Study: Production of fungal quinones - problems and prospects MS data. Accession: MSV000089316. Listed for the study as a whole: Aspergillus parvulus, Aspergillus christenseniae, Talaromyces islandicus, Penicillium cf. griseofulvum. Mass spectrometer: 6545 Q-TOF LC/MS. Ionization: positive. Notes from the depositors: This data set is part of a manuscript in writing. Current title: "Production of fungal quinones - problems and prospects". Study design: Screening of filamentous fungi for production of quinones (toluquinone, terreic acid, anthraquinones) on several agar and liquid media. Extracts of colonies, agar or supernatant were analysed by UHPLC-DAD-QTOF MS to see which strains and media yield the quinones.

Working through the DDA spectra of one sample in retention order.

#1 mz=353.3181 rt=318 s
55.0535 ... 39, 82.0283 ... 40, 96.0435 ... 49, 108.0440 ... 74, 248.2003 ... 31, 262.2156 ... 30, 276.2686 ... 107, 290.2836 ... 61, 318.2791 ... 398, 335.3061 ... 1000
Likely formula C21H40N2O2 ([M+H]+, ion C21H41N2O2+). (p = 0.94).
Peaks:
  m/z 96.0435 C5H6NO+
  m/z 108.0440 C6H6NO+
  m/z 276.2686 C19H34N+ loss of C2H7NO2
  m/z 290.2836 C20H36N+ loss of CH5NO2
  m/z 318.2791 C21H36NO+ loss of H2O + NH3
  m/z 335.3061 C21H39N2O+ loss of H2O

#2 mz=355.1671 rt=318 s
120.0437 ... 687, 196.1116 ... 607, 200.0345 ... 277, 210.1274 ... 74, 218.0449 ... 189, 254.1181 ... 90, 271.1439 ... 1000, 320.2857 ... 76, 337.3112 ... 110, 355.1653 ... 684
Likely formula C20H22N2O4 ([M+H]+, ion C20H23N2O4+). (p = 0.93).
Peaks:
  m/z 120.0437 C7H6NO+
  m/z 196.1116 C14H14N+
  m/z 200.0345 C11H6NO3+
  m/z 210.1274 C15H16N+
  m/z 218.0449 C11H8NO4+
  m/z 254.1181 C16H16NO2+
  m/z 271.1439 C16H19N2O2+ loss of C4H4O2
  m/z 355.1653 C20H23N2O4+ (precursor)

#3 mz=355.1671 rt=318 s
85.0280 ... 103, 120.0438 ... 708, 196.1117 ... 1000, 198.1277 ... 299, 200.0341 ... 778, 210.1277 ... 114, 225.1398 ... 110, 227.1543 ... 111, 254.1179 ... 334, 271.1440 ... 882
Likely formula C20H22N2O4 ([M+H]+, ion C20H23N2O4+). (p = 0.96).
Peaks:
  m/z 85.0280 C4H5O2+
  m/z 120.0438 C7H6NO+
  m/z 196.1117 C14H14N+
  m/z 198.1277 C14H16N+
  m/z 200.0341 C11H6NO3+
  m/z 210.1277 C15H16N+
  m/z 227.1543 C15H19N2+
  m/z 254.1179 C16H16NO2+
  m/z 271.1440 C16H19N2O2+ loss of C4H4O2

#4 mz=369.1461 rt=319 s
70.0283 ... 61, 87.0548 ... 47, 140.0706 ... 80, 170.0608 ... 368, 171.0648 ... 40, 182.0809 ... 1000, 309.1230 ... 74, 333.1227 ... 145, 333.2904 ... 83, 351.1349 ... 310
Likely formula C20H20N2O5 ([M+H]+, ion C20H21N2O5+). (p = 0.92).
Peaks:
  m/z 70.0283 C3H4NO+
  m/z 87.0548 C3H7N2O+
  m/z 140.0706 C7H10NO2+
  m/z 182.0809 C9H12NO3+
  m/z 309.1230 C18H17N2O3+ loss of C2H4O2
  m/z 333.1227 C20H17N2O3+ loss of 2 H2O
  m/z 351.1349 C20H19N2O4+ loss of H2O

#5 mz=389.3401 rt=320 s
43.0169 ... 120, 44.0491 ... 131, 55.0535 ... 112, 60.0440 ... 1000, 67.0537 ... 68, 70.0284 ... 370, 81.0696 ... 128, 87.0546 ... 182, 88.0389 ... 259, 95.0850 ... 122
Likely formula C21H44N2O4 ([M+H]+, ion C21H45N2O4+). (p = 0.94).
Peaks:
  m/z 43.0169 C2H3O+
  m/z 44.0491 C2H6N+
  m/z 55.0535 C4H7+
  m/z 60.0440 C2H6NO+
  m/z 67.0537 C5H7+
  m/z 70.0284 C3H4NO+
  m/z 81.0696 C6H9+
  m/z 87.0546 C3H7N2O+
  m/z 88.0389 C3H6NO2+
  m/z 95.0850 C7H11+

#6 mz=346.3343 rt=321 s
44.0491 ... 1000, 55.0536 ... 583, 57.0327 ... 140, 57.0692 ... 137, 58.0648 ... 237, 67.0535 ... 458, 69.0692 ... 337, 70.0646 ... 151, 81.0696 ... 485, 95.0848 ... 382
Likely formula C20H43NO3 ([M+H]+, ion C20H44NO3+). (p = 0.98).
Peaks:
  m/z 44.0491 C2H6N+
  m/z 55.0536 C4H7+
  m/z 57.0327 C3H5O+
  m/z 57.0692 C4H9+
  m/z 58.0648 C3H8N+
  m/z 67.0535 C5H7+
  m/z 69.0692 C5H9+
  m/z 70.0646 C4H8N+
  m/z 81.0696 C6H9+
  m/z 95.0848 C7H11+

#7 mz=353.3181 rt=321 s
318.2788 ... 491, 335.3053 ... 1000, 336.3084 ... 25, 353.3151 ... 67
Likely formula C21H40N2O2 ([M+H]+, ion C21H41N2O2+). (p = 0.85).
Peaks:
  m/z 318.2788 C21H36NO+ loss of H2O + NH3
  m/z 335.3053 C21H39N2O+ loss of H2O
  m/z 353.3151 C21H41N2O2+ (precursor)

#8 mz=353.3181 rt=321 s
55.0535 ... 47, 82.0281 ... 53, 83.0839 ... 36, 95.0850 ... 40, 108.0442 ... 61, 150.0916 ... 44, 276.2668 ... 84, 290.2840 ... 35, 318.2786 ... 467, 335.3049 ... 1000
Likely formula C21H40N2O2 ([M+H]+, ion C21H41N2O2+). (p = 0.81).
Peaks:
  m/z 55.0535 C4H7+
  m/z 82.0281 C4H4NO+
  m/z 95.0850 C7H11+
  m/z 108.0442 C6H6NO+
  m/z 150.0916 C9H12NO+
  m/z 276.2668 C19H34N+ loss of C2H7NO2
  m/z 318.2786 C21H36NO+ loss of H2O + NH3
  m/z 335.3049 C21H39N2O+ loss of H2O

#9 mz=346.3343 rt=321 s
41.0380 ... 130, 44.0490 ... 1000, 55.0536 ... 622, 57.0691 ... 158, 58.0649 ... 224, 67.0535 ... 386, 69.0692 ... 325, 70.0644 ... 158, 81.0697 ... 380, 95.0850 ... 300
Likely formula C20H43NO3 ([M+H]+, ion C20H44NO3+). (p = 0.98).
Peaks:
  m/z 41.0380 C3H5+
  m/z 44.0490 C2H6N+
  m/z 55.0536 C4H7+
  m/z 57.0691 C4H9+
  m/z 58.0649 C3H8N+
  m/z 67.0535 C5H7+
  m/z 69.0692 C5H9+
  m/z 70.0644 C4H8N+
  m/z 81.0697 C6H9+
  m/z 95.0850 C7H11+

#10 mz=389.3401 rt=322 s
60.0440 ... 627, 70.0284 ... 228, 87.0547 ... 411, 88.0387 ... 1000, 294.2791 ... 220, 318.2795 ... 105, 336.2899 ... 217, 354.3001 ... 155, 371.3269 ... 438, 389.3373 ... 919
Likely formula C21H44N2O4 ([M+H]+, ion C21H45N2O4+). (p = 0.84).
Peaks:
  m/z 60.0440 C2H6NO+
  m/z 70.0284 C3H4NO+
  m/z 87.0547 C3H7N2O+
  m/z 88.0387 C3H6NO2+
  m/z 294.2791 C19H36NO+ loss of C2H9NO3
  m/z 318.2795 C21H36NO+ loss of H9NO3
  m/z 336.2899 C21H38NO2+ loss of 2 H2O + NH3
  m/z 354.3001 C21H40NO3+ loss of H2O + NH3
  m/z 371.3269 C21H43N2O3+ loss of H2O
  m/z 389.3373 C21H45N2O4+ (precursor)

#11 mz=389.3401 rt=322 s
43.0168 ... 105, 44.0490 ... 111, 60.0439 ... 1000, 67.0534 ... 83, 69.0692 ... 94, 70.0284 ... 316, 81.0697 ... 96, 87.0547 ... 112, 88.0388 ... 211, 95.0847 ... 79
Likely formula C21H44N2O4 ([M+H]+, ion C21H45N2O4+). (p = 0.94).
Peaks:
  m/z 43.0168 C2H3O+
  m/z 44.0490 C2H6N+
  m/z 60.0439 C2H6NO+
  m/z 67.0534 C5H7+
  m/z 69.0692 C5H9+
  m/z 70.0284 C3H4NO+
  m/z 81.0697 C6H9+
  m/z 87.0547 C3H7N2O+
  m/z 88.0388 C3H6NO2+
  m/z 95.0847 C7H11+

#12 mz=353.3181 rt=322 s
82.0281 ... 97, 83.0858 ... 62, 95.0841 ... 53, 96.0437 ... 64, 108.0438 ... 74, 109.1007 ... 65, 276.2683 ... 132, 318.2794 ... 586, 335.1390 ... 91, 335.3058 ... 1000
Likely formula C21H40N2O2 ([M+H]+, ion C21H41N2O2+). (p = 0.91).
Peaks:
  m/z 82.0281 C4H4NO+
  m/z 83.0858 C6H11+
  m/z 96.0437 C5H6NO+
  m/z 108.0438 C6H6NO+
  m/z 109.1007 C8H13+
  m/z 276.2683 C19H34N+ loss of C2H7NO2
  m/z 318.2794 C21H36NO+ loss of H2O + NH3
  m/z 335.3058 C21H39N2O+ loss of H2O

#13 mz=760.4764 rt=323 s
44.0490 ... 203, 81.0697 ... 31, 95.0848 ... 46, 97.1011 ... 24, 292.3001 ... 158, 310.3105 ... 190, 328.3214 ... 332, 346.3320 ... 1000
Not annotated.

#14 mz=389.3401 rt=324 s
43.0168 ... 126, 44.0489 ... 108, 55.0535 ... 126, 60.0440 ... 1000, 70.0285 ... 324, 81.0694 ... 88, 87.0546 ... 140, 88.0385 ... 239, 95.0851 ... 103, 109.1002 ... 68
Likely formula C21H44N2O4 ([M+H]+, ion C21H45N2O4+). (p = 0.94).
Peaks:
  m/z 43.0168 C2H3O+
  m/z 44.0489 C2H6N+
  m/z 55.0535 C4H7+
  m/z 60.0440 C2H6NO+
  m/z 70.0285 C3H4NO+
  m/z 81.0694 C6H9+
  m/z 87.0546 C3H7N2O+
  m/z 88.0385 C3H6NO2+
  m/z 95.0851 C7H11+
  m/z 109.1002 C8H13+

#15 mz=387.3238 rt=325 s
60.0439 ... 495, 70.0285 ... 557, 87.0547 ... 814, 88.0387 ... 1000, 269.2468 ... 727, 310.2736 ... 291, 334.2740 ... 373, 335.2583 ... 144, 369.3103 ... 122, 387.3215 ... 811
Likely formula C21H42N2O4 ([M+H]+, ion C21H43N2O4+). (p = 0.92).
Peaks:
  m/z 60.0439 C2H6NO+
  m/z 70.0285 C3H4NO+
  m/z 87.0547 C3H7N2O+
  m/z 88.0387 C3H6NO2+
  m/z 269.2468 C17H33O2+
  m/z 310.2736 C19H36NO2+ loss of C2H7NO2
  m/z 334.2740 C21H36NO2+ loss of 2 H2O + NH3
  m/z 369.3103 C21H41N2O3+ loss of H2O
  m/z 387.3215 C21H43N2O4+ (precursor)

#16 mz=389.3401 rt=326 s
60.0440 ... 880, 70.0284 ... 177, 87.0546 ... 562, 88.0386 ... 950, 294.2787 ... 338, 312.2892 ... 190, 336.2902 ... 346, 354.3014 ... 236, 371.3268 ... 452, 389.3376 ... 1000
Likely formula C21H44N2O4 ([M+H]+, ion C21H45N2O4+). (p = 0.83).
Peaks:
  m/z 60.0440 C2H6NO+
  m/z 70.0284 C3H4NO+
  m/z 87.0546 C3H7N2O+
  m/z 88.0386 C3H6NO2+
  m/z 294.2787 C19H36NO+ loss of C2H9NO3
  m/z 312.2892 C19H38NO2+ loss of C2H7NO2
  m/z 336.2902 C21H38NO2+ loss of 2 H2O + NH3
  m/z 354.3014 C21H40NO3+ loss of H2O + NH3
  m/z 371.3268 C21H43N2O3+ loss of H2O
  m/z 389.3376 C21H45N2O4+ (precursor)

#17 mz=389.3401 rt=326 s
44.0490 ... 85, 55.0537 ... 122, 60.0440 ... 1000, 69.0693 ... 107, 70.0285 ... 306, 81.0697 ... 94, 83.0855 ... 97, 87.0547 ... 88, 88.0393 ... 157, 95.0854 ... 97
Likely formula C21H44N2O4 ([M+H]+, ion C21H45N2O4+). (p = 0.93).
Peaks:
  m/z 44.0490 C2H6N+
  m/z 55.0537 C4H7+
  m/z 60.0440 C2H6NO+
  m/z 69.0693 C5H9+
  m/z 70.0285 C3H4NO+
  m/z 81.0697 C6H9+
  m/z 83.0855 C6H11+
  m/z 87.0547 C3H7N2O+
  m/z 88.0393 C3H6NO2+
  m/z 95.0854 C7H11+

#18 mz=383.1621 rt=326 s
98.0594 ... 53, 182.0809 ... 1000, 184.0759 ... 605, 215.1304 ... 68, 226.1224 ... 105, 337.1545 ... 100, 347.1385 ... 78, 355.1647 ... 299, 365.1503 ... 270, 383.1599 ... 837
C21H23N2O5+ fits the precursor and fragments; [M+H]+ of C21H22N2O5. Structure not assigned.
Peaks:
  m/z 98.0594 C5H8NO+
  m/z 182.0809 C9H12NO3+
  m/z 184.0759 C12H10NO+
  m/z 226.1224 C15H16NO+
  m/z 337.1545 C20H21N2O3+ loss of CH2O2
  m/z 347.1385 C21H19N2O3+ loss of 2 H2O
  m/z 355.1647 C20H23N2O4+ loss of CO
  m/z 365.1503 C21H21N2O4+ loss of H2O
  m/z 383.1599 C21H23N2O5+ (precursor)

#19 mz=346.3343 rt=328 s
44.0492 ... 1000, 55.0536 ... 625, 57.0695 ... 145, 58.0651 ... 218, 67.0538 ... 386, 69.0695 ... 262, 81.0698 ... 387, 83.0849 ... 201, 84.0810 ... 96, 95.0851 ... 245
Likely formula C20H43NO3 ([M+H]+, ion C20H44NO3+). (p = 0.98).
Peaks:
  m/z 44.0492 C2H6N+
  m/z 55.0536 C4H7+
  m/z 57.0695 C4H9+
  m/z 58.0651 C3H8N+
  m/z 67.0538 C5H7+
  m/z 69.0695 C5H9+
  m/z 81.0698 C6H9+
  m/z 83.0849 C6H11+
  m/z 84.0810 C5H10N+
  m/z 95.0851 C7H11+

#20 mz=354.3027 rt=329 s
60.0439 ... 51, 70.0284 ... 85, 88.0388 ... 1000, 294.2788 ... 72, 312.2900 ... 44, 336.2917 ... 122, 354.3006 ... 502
Composition C21H40NO3+; not identified further. (p = 1.00).
Peaks:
  m/z 60.0439 C2H6NO+
  m/z 70.0284 C3H4NO+
  m/z 88.0388 C3H6NO2+
  m/z 294.2788 C19H36NO+ loss of C2H4O2
  m/z 312.2900 C19H38NO2+ loss of C2H2O
  m/z 354.3006 C21H40NO3+ (precursor)

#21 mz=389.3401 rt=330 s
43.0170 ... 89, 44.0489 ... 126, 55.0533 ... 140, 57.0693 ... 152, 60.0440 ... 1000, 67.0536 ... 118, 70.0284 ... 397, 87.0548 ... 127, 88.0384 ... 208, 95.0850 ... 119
Likely formula C21H44N2O4 ([M+H]+, ion C21H45N2O4+). (p = 0.92).
Peaks:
  m/z 43.0170 C2H3O+
  m/z 44.0489 C2H6N+
  m/z 55.0533 C4H7+
  m/z 57.0693 C4H9+
  m/z 60.0440 C2H6NO+
  m/z 67.0536 C5H7+
  m/z 70.0284 C3H4NO+
  m/z 87.0548 C3H7N2O+
  m/z 88.0384 C3H6NO2+
  m/z 95.0850 C7H11+

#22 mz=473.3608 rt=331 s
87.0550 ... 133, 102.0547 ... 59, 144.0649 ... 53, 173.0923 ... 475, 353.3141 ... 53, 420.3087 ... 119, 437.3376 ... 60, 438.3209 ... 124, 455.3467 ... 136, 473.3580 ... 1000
Best ion formula, uncertain: C25H49N2O6+. (p = 0.86).
Peaks:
  m/z 87.0550 C3H7N2O+
  m/z 102.0547 C4H8NO2+
  m/z 144.0649 C6H10NO3+
  m/z 173.0923 C7H13N2O3+
  m/z 353.3141 C21H41N2O2+
  m/z 420.3087 C25H42NO4+ loss of 2 H2O + NH3
  m/z 437.3376 C25H45N2O4+ loss of 2 H2O
  m/z 438.3209 C25H44NO5+ loss of H2O + NH3
  m/z 455.3467 C25H47N2O5+ loss of H2O
  m/z 473.3580 C25H49N2O6+ (precursor)

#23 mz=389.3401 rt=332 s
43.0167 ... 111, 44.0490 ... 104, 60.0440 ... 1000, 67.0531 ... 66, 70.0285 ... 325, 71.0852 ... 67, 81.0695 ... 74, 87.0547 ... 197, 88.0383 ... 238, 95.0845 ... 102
Likely formula C21H44N2O4 ([M+H]+, ion C21H45N2O4+). (p = 0.93).
Peaks:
  m/z 43.0167 C2H3O+
  m/z 44.0490 C2H6N+
  m/z 60.0440 C2H6NO+
  m/z 67.0531 C5H7+
  m/z 70.0285 C3H4NO+
  m/z 71.0852 C5H11+
  m/z 81.0695 C6H9+
  m/z 87.0547 C3H7N2O+
  m/z 88.0383 C3H6NO2+
  m/z 95.0845 C7H11+

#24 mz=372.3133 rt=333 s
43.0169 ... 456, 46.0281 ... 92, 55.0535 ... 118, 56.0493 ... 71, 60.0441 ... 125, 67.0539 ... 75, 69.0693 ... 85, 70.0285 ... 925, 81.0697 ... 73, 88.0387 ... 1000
Composition C21H42NO4+; not identified further. (p = 0.99).
Peaks:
  m/z 43.0169 C2H3O+
  m/z 46.0281 CH4NO+
  m/z 55.0535 C4H7+
  m/z 56.0493 C3H6N+
  m/z 60.0441 C2H6NO+
  m/z 67.0539 C5H7+
  m/z 69.0693 C5H9+
  m/z 70.0285 C3H4NO+
  m/z 81.0697 C6H9+
  m/z 88.0387 C3H6NO2+

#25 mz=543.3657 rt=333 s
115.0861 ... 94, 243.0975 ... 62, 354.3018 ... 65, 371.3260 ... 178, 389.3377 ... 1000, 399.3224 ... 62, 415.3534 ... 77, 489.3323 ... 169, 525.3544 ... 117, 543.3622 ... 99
Unknown.

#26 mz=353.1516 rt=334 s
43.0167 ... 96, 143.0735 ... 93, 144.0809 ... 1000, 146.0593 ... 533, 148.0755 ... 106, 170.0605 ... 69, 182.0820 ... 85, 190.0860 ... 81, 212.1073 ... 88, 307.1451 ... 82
Likely formula C20H20N2O4 ([M+H]+, ion C20H21N2O4+). (p = 0.92).
Peaks:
  m/z 144.0809 C10H10N+
  m/z 146.0593 C9H8NO+
  m/z 148.0755 C9H10NO+
  m/z 170.0605 C11H8NO+
  m/z 190.0860 C11H12NO2+
  m/z 212.1073 C14H14NO+

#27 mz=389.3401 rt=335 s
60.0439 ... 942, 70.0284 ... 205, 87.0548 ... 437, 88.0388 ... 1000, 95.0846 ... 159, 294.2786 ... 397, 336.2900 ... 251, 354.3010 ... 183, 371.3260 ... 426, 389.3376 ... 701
Composition C21H45N2O4+; not identified further. (p = 0.92).
Peaks:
  m/z 60.0439 C2H6NO+
  m/z 70.0284 C3H4NO+
  m/z 87.0548 C3H7N2O+
  m/z 88.0388 C3H6NO2+
  m/z 95.0846 C7H11+
  m/z 294.2786 C19H36NO+ loss of C2H9NO3
  m/z 336.2900 C21H38NO2+ loss of 2 H2O + NH3
  m/z 354.3010 C21H40NO3+ loss of H2O + NH3
  m/z 371.3260 C21H43N2O3+ loss of H2O
  m/z 389.3376 C21H45N2O4+ (precursor)

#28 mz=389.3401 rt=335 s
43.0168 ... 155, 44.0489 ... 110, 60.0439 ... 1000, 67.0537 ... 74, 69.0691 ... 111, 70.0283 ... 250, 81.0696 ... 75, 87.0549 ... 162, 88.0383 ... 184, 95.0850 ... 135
Likely formula C21H44N2O4 ([M+H]+, ion C21H45N2O4+). (p = 0.93).
Peaks:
  m/z 43.0168 C2H3O+
  m/z 44.0489 C2H6N+
  m/z 60.0439 C2H6NO+
  m/z 67.0537 C5H7+
  m/z 69.0691 C5H9+
  m/z 70.0283 C3H4NO+
  m/z 81.0696 C6H9+
  m/z 87.0549 C3H7N2O+
  m/z 88.0383 C3H6NO2+
  m/z 95.0850 C7H11+

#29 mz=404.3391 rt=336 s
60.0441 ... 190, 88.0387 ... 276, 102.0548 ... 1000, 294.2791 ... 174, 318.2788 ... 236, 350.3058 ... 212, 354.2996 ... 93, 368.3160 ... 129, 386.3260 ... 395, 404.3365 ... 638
Composition C22H46NO5+; not identified further. Class: Fatty Acyls. (p = 0.99).
Peaks:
  m/z 60.0441 C2H6NO+
  m/z 88.0387 C3H6NO2+
  m/z 102.0548 C4H8NO2+
  m/z 294.2791 C19H36NO+
  m/z 318.2788 C21H36NO+ loss of CH10O4
  m/z 350.3058 C22H40NO2+ loss of 3 H2O
  m/z 354.2996 C21H40NO3+ loss of CH6O2
  m/z 368.3160 C22H42NO3+ loss of 2 H2O
  m/z 386.3260 C22H44NO4+ loss of H2O
  m/z 404.3365 C22H46NO5+ (precursor)

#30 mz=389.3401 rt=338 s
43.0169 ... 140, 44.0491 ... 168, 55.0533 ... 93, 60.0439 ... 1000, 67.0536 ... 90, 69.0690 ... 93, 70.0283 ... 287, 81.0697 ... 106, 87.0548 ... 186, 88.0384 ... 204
Likely formula C21H44N2O4 ([M+H]+, ion C21H45N2O4+). (p = 0.92).
Peaks:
  m/z 43.0169 C2H3O+
  m/z 44.0491 C2H6N+
  m/z 55.0533 C4H7+
  m/z 60.0439 C2H6NO+
  m/z 67.0536 C5H7+
  m/z 69.0690 C5H9+
  m/z 70.0283 C3H4NO+
  m/z 81.0697 C6H9+
  m/z 87.0548 C3H7N2O+
  m/z 88.0384 C3H6NO2+
